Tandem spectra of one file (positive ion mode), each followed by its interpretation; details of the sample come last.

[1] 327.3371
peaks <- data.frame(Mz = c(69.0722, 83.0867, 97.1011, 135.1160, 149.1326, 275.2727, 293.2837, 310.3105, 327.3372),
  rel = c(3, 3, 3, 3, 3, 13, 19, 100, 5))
Ion C20H43N2O+, likely [M+H]+ of C20H42N2O; structure open. Confidence 0.87. Retention 3.6 min.
Fragment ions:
327.3372 = precursor
310.3105 = C20H40NO+ (loss of NH3)

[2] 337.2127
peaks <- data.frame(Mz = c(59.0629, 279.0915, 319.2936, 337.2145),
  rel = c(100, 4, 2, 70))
Unassigned. Retention 4.4 min.

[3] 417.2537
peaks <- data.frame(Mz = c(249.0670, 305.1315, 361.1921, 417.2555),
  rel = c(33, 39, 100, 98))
Ion C25H38O3P+, likely [M+H]+ of C25H37O3P; structure open. Class: Benzene and substituted derivatives. Confidence 0.90. Retention 4.7 min.
Structure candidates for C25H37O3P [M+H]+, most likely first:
CC(C)(C)c1ccc(OP(C)(=O)Oc2ccc(C(C)(C)C)cc2C(C)(C)C)cc1 (in silico) 0.08
Cc1ccc(OP(O)Oc2ccc(C(C)(C)C)cc2C(C)(C)C)c(C(C)(C)C)c1 0.05
Cc1cc(C(C)(C)C)ccc1OP(O)Oc1ccc(C(C)(C)C)cc1C(C)(C)C 0.04
none of these 0.83
Fragment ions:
417.2555 = precursor
361.1921 = C21H30O3P+ (loss of C4H8)
305.1315 = C17H22O3P+
249.0670 = C13H14O3P+

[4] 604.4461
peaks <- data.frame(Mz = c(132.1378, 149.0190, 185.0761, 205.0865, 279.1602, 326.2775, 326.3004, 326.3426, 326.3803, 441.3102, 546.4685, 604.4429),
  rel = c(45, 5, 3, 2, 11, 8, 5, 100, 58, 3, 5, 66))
No confident match or formula. Retention 4.7 min.

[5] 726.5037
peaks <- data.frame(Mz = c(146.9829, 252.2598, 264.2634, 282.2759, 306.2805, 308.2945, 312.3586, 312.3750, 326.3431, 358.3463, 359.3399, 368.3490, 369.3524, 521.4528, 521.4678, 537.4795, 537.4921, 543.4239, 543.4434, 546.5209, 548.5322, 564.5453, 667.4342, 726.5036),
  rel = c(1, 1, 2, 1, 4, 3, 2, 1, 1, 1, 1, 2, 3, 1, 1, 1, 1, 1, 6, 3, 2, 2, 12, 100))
Ion C38H74NNaO8P+, likely [M+Na]+ of C38H74NO8P; structure open. Class: Glycerophospholipids. Confidence 0.98. Retention 5.5 min.
Fragment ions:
726.5036 = precursor
667.4342 = C35H65NaO8P+ (loss of C3H9N)
543.4434 = C35H59O4+
369.3524 = C27H45+
326.3431 = C21H44NO+
308.2945 = C20H38NO+
306.2805 = C20H36NO+

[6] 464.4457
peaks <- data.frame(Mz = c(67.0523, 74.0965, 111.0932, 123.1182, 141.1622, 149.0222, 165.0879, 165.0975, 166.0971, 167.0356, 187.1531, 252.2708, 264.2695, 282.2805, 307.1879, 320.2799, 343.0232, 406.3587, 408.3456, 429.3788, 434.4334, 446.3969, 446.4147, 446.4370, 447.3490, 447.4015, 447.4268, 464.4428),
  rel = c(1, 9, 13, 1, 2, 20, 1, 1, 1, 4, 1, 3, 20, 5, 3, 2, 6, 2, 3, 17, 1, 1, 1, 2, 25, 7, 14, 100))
Level 4: C30H58NO2+. Retention 5.5 min.
Fragment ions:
464.4428 = precursor
446.4370 = C30H56NO+ (loss of H2O)
434.4334 = C29H56NO+ (loss of CH2O)
282.2805 = C18H36NO+
264.2695 = C18H34N+
74.0965 = C4H12N+

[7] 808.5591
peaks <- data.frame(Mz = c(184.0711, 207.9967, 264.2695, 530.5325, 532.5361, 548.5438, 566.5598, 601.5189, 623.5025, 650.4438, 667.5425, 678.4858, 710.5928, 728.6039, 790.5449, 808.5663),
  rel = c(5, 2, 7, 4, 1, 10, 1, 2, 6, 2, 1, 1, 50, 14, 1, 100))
Ion C42H82NO11S+, likely [M+H]+ of C42H81NO11S; structure open. Confidence 0.96. Retention 5.7 min.
Structure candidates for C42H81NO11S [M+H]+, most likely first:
CCCCCCCCCCCCCC=CC(O)C(COC1OC(CO)C(OS(=O)(=O)O)C(O)C1O)NC(=O)CCCCCCCCCCCCCCCCC 0.23
CCCCCC=CC(O)C(COC1OC(CO)C(O)C(OSOOO)C1O)NC(=O)CCCCCCCCCCCCCCCCCCCCCCCCC 0.04
none of these 0.73
Fragment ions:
808.5663 = precursor
728.6039 = C42H82NO8+ (loss of SO3)
710.5928 = C42H80NO7+ (loss of H2O4S)
650.4438 = C33H64NO11+
530.5325 = C36H68NO+
264.2695 = C18H34N+

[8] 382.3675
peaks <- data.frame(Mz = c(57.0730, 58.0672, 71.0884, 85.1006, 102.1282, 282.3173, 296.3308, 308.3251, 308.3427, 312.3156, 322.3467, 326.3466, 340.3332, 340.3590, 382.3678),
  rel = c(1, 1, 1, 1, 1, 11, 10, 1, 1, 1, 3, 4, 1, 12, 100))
Ion formula C24H48NO2+; adduct and structure open. Confidence 1.00. Retention 6.1 min.
Fragment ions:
382.3678 = precursor
340.3590 = C22H46NO+ (loss of C2H2O)
322.3467 = C22H44N+ (loss of C2H4O2)
296.3308 = C20H42N+ (loss of C4H6O2)
282.3173 = C19H40N+
102.1282 = C6H16N+
85.1006 = C6H13+

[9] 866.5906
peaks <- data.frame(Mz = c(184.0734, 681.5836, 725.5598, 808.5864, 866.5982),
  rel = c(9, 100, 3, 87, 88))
PS 42:5, C48H84NO10P, [M+H]+; phosphatidylserine by its class-specific fragments. Retention 6.4 min.
Fragment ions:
866.5982 = precursor
808.5864 = C46H83NO8P+ (loss of C2H2O2)

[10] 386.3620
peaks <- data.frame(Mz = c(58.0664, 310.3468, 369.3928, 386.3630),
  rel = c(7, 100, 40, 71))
Ion formula C23H48NO3+; adduct and structure open. Confidence 0.98. Retention 6.4 min.
Fragment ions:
386.3630 = precursor
310.3468 = C21H44N+ (loss of C2H4O3)

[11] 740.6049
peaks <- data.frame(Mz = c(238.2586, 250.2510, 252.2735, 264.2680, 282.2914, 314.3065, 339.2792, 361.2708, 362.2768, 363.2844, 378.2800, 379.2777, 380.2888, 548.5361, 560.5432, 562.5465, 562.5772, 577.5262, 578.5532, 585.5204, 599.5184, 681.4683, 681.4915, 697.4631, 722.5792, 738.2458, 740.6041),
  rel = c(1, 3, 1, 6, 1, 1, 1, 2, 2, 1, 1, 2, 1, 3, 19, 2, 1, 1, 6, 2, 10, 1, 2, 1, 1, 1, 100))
Level 3: HexCer 37:2;O2 | C43H81NO8 | [M+H]+. Retention 6.9 min.
Fragment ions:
740.6041 = precursor
578.5532 = C37H72NO3+
560.5432 = C37H70NO2+
548.5361 = C36H70NO2+
378.2800 = C26H36NO+
314.3065 = C19H40NO2+
264.2680 = C18H34N+

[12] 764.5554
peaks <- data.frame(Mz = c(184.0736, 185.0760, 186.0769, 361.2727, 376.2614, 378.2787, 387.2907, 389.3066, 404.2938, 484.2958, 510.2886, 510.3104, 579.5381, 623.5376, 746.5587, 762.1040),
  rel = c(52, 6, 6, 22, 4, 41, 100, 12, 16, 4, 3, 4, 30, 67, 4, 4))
Ion formula C44H79NO7P+; adduct and structure open. Class: Glycerophospholipids. Confidence 1.00. Retention 7.0 min.
Fragment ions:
389.3066 = C25H41O3+
387.2907 = C25H39O3+
361.2727 = C23H37O3+
184.0736 = C5H15NO4P+

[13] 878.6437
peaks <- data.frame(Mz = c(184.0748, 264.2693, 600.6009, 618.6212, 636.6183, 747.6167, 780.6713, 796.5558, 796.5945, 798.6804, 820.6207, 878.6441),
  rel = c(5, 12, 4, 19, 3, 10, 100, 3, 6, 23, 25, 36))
Ion C47H92NO11S+, likely [M+H]+ of C47H91NO11S; structure open. Class: Sphingolipids. Confidence 0.99. Retention 7.1 min.
Fragment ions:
878.6441 = precursor
798.6804 = C47H92NO8+ (loss of SO3)
780.6713 = C47H90NO7+ (loss of H2O4S)
618.6212 = C41H80NO2+
264.2693 = C18H34N+
184.0748 = C12H10NO+

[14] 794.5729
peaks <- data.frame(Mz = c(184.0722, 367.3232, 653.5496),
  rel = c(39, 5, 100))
Ion formula C45H81NO8P+; adduct and structure open. Class: Glycerophospholipids. Confidence 0.96. Retention 7.1 min.
Fragment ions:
653.5496 = C43H73O4+
184.0722 = C5H15NO4P+

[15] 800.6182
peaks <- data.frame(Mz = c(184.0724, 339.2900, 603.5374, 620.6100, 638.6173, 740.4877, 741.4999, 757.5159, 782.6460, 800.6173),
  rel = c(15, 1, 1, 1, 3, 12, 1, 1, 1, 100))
Ion formula C45H87NO8P+; adduct and structure open. Class: Glycerophospholipids. Confidence 0.97. Retention 7.1 min.
Fragment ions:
800.6173 = precursor
339.2900 = C21H39O3+
184.0724 = C5H15NO4P+

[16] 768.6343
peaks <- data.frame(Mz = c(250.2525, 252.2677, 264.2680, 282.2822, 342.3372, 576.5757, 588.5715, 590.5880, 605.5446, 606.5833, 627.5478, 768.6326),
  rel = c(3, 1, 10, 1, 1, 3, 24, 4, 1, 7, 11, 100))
hexosylceramide; HexCer 18:1;O2/21:1; C45H85NO8; [M+H]+. Retention 7.5 min.
Fragment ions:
768.6326 = precursor
606.5833 = C39H76NO3+
590.5880 = C39H76NO2+
588.5715 = C39H74NO2+
264.2680 = C18H34N+
252.2677 = C17H34N+
250.2525 = C17H32N+

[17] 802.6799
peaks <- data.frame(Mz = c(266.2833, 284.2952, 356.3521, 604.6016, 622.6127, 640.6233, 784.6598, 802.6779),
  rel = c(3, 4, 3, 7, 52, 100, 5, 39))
Ion formula C46H92NO9+; adduct and structure open. Class: Sphingolipids. Confidence 0.98. Retention 7.9 min.
Fragment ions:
802.6779 = precursor
640.6233 = C40H82NO4+
622.6127 = C40H80NO3+
604.6016 = C40H78NO2+

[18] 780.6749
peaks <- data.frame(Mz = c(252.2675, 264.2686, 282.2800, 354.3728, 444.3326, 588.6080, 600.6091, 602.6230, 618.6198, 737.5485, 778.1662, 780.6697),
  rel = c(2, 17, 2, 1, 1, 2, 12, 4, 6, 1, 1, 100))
Ion formula C47H90NO7+; adduct and structure open. Confidence 0.98. Retention 8.1 min.
Fragment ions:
780.6697 = precursor
618.6198 = C41H80NO2+
602.6230 = C41H80NO+
600.6091 = C41H78NO+
588.6080 = C40H78NO+
354.3728 = C23H48NO+
282.2800 = C18H36NO+
264.2686 = C18H34N+
252.2675 = C17H34N+

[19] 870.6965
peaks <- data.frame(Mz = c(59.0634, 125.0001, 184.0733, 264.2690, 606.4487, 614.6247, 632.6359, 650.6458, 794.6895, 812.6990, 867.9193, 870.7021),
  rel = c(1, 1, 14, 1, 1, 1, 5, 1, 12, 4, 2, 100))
Fragments are those of a phosphatidylcholine. Mass fits PC 42:2, C50H96NO8P, as [M+H]+. Retention 8.3 min.
Fragment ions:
870.7021 = precursor
650.6458 = C42H84NO3+
632.6359 = C42H82NO2+
614.6247 = C42H80NO+
606.4487 = C32H65NO7P+
264.2690 = C18H34N+
184.0733 = C5H15NO4P+
125.0001 = C2H6O4P+

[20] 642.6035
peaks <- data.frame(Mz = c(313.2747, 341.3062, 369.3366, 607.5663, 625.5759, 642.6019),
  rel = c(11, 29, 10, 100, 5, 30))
Lipid: DG 36:0 (C39H76O5, [M+NH4]+). Retention 8.8 min.
Fragment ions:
642.6019 = precursor
625.5759 = C39H77O5+ (loss of NH3)
607.5663 = C39H75O4+ (loss of H2O + NH3)
369.3366 = C23H45O3+
341.3062 = C21H41O3+
313.2747 = C19H37O3+

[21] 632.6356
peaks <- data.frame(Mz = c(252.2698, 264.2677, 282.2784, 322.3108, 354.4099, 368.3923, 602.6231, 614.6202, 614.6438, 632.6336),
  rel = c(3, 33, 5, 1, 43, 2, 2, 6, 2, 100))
Cer 18:1;O2/24:0, C42H83NO3, [M+H-H2O]+; ceramide by its class-specific fragments. Retention 9.0 min.
Fragment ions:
632.6336 = precursor
614.6202 = C42H80NO+ (loss of H2O)
354.4099 = C24H52N+
282.2784 = C18H36NO+
264.2677 = C18H34N+
252.2698 = C17H34N+

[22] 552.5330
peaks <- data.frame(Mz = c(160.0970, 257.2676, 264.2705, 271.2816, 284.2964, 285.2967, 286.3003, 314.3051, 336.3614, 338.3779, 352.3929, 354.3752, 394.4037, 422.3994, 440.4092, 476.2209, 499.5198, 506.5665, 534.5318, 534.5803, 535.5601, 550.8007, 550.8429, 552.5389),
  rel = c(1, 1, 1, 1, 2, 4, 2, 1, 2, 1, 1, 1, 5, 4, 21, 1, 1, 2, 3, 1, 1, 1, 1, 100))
Ion formula C35H70NO3+; adduct and structure open. Confidence 0.99. Retention 9.0 min.
Fragment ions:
552.5389 = precursor
440.4092 = C27H54NO3+
422.3994 = C27H52NO2+
394.4037 = C26H52NO+
352.3929 = C24H50N+
338.3779 = C23H48N+
336.3614 = C23H46N+
284.2964 = C18H38NO+

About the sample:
Organism or sample type: Mus musculus
Time: 24 weeks of age
Strain: C57BL/6
Material: dorsal root ganglia
Treatment: high-fat diet
Data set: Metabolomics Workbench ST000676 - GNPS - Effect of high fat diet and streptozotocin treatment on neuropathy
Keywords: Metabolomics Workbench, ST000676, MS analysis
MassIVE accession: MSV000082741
